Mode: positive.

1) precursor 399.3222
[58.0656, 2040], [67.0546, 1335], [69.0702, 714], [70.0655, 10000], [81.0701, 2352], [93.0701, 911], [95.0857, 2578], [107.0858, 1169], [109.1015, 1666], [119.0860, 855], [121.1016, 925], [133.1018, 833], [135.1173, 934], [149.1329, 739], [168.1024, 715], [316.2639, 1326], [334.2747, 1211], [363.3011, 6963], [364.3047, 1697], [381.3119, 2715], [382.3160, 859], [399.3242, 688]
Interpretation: Likely formula C22H42N2O4 ([M+H]+, ion C22H43N2O4+). Estimated probability 0.92. Retention time: 3.9 min.
Annotated peaks: 399.3242 = C22H43N2O4+ (precursor); 381.3119 = C22H41N2O3+ (H2O lost); 363.3011 = C22H39N2O2+ (2 H2O lost); 334.2747 = C21H36NO2+ (CH7NO2 lost); 316.2639 = C21H34NO+ (CH9NO3 lost); 168.1024 = C9H14NO2+; 149.1329 = C11H17+; 135.1173 = C10H15+; 133.1018 = C10H13+; 121.1016 = C9H13+; 119.0860 = C9H11+; 109.1015 = C8H13+; 107.0858 = C8H11+; 95.0857 = C7H11+; 93.0701 = C7H9+; 81.0701 = C6H9+; 70.0655 = C4H8N+; 69.0702 = C5H9+; 67.0546 = C5H7+; 58.0656 = C3H8N+

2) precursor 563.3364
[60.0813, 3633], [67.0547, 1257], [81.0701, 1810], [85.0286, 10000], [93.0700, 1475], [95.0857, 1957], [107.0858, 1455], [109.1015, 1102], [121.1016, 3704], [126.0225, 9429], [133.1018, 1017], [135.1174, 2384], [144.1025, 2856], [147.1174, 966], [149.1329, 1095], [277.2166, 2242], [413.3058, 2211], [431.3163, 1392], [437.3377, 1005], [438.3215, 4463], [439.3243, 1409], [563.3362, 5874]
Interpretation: Likely formula C27H50N2O8S ([M+H]+, ion C27H51N2O8S+). Estimated probability 0.95. Retention time: 3.9 min.
Annotated peaks: 563.3362 = C27H51N2O8S+ (precursor); 438.3215 = C25H44NO5+ (C2H7NO3S lost); 437.3377 = C25H45N2O4+ (C2H6O4S lost); 277.2166 = C18H29O2+; 149.1329 = C11H17+; 147.1174 = C11H15+; 144.1025 = C7H14NO2+; 135.1174 = C10H15+; 133.1018 = C10H13+; 126.0225 = C2H8NO3S+; 121.1016 = C9H13+; 109.1015 = C8H13+; 107.0858 = C8H11+; 95.0857 = C7H11+; 93.0700 = C7H9+; 85.0286 = C4H5O2+; 81.0701 = C6H9+; 67.0547 = C5H7+; 60.0813 = C3H10N+
Ranked candidates for C27H50N2O8S [M+H]+: C[N+](C)(C)CC(CC(=O)[O-])OC(=O)CCCCCCCC=CCCCCCCCC(=O)NCCS(=O)(=O)O (in silico): 0.19; not listed: 0.81

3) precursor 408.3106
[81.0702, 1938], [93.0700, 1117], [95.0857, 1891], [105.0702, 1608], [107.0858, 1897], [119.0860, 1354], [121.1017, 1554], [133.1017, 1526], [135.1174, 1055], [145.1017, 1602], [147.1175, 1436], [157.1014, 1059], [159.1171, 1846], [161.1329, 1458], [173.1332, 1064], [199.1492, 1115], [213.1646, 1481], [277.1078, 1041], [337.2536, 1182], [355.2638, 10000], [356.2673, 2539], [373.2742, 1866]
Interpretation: Composition C24H42NO4+; not identified further. Estimated probability 1.00. Retention time: 3.9 min.
Annotated peaks: 373.2742 = C24H37O3+ (H2O + NH3 lost); 355.2638 = C24H35O2+ (2 H2O + NH3 lost); 337.2536 = C24H33O+ (H9NO3 lost); 213.1646 = C16H21+ (C8H21NO4 lost); 199.1492 = C15H19+; 173.1332 = C13H17+; 161.1329 = C12H17+; 159.1171 = C12H15+; 157.1014 = C12H13+; 147.1175 = C11H15+; 145.1017 = C11H13+; 135.1174 = C10H15+; 133.1017 = C10H13+; 121.1017 = C9H13+; 119.0860 = C9H11+; 107.0858 = C8H11+; 105.0702 = C8H9+; 95.0857 = C7H11+; 93.0700 = C7H9+; 81.0702 = C6H9+

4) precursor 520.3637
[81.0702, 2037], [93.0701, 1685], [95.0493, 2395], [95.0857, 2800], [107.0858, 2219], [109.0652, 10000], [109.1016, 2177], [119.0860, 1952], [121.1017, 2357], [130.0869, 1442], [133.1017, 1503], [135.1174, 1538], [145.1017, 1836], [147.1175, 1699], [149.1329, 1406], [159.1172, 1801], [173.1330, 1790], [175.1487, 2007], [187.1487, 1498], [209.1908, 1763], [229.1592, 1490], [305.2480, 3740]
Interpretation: Best ion formula, uncertain: C30H50NO6+. Estimated probability 0.78. Retention time: 4.0 min.
Annotated peaks: 305.2480 = C20H33O2+; 229.1592 = C16H21O+; 209.1908 = C14H25O+; 187.1487 = C14H19+; 175.1487 = C13H19+; 173.1330 = C13H17+; 159.1172 = C12H15+; 149.1329 = C11H17+; 147.1175 = C11H15+; 145.1017 = C11H13+; 135.1174 = C10H15+; 133.1017 = C10H13+; 121.1017 = C9H13+; 119.0860 = C9H11+; 109.1016 = C8H13+; 109.0652 = C7H9O+; 107.0858 = C8H11+; 95.0857 = C7H11+; 95.0493 = C6H7O+; 93.0701 = C7H9+; 81.0702 = C6H9+

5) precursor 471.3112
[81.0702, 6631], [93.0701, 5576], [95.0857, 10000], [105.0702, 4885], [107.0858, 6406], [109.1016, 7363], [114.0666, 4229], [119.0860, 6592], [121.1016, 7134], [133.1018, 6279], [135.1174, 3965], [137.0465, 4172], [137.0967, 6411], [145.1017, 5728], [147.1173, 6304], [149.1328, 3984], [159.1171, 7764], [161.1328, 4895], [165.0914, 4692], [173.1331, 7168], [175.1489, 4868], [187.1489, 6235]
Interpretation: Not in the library, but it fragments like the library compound (CC1(C(=O)O)CCC2(C)CCC3(C)C(=C2C1)CC(=O)C1C2(C)CCC(=O)C(C)(C)C2CCC13C) offset by +1.9793 = +O -CH2. Formula C29H42O5, [M+H]+. The scaffold is a hypothesis. Retention time: 4.0 min.
Annotated peaks: 187.1489 = C14H19+; 175.1489 = C13H19+; 173.1331 = C13H17+; 165.0914 = C10H13O2+; 161.1328 = C12H17+; 159.1171 = C12H15+; 149.1328 = C11H17+; 147.1173 = C11H15+; 145.1017 = C11H13+; 137.0967 = C9H13O+; 135.1174 = C10H15+; 133.1018 = C10H13+; 121.1016 = C9H13+; 119.0860 = C9H11+; 109.1016 = C8H13+; 107.0858 = C8H11+; 105.0702 = C8H9+; 95.0857 = C7H11+; 93.0701 = C7H9+; 81.0702 = C6H9+

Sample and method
Organism or sample type: Mus musculus
Mass spectrometer: Q-Exactive
Genotype: Apoe knockout
Material: feces
Study: ApoEKO IHC mousegut
Repository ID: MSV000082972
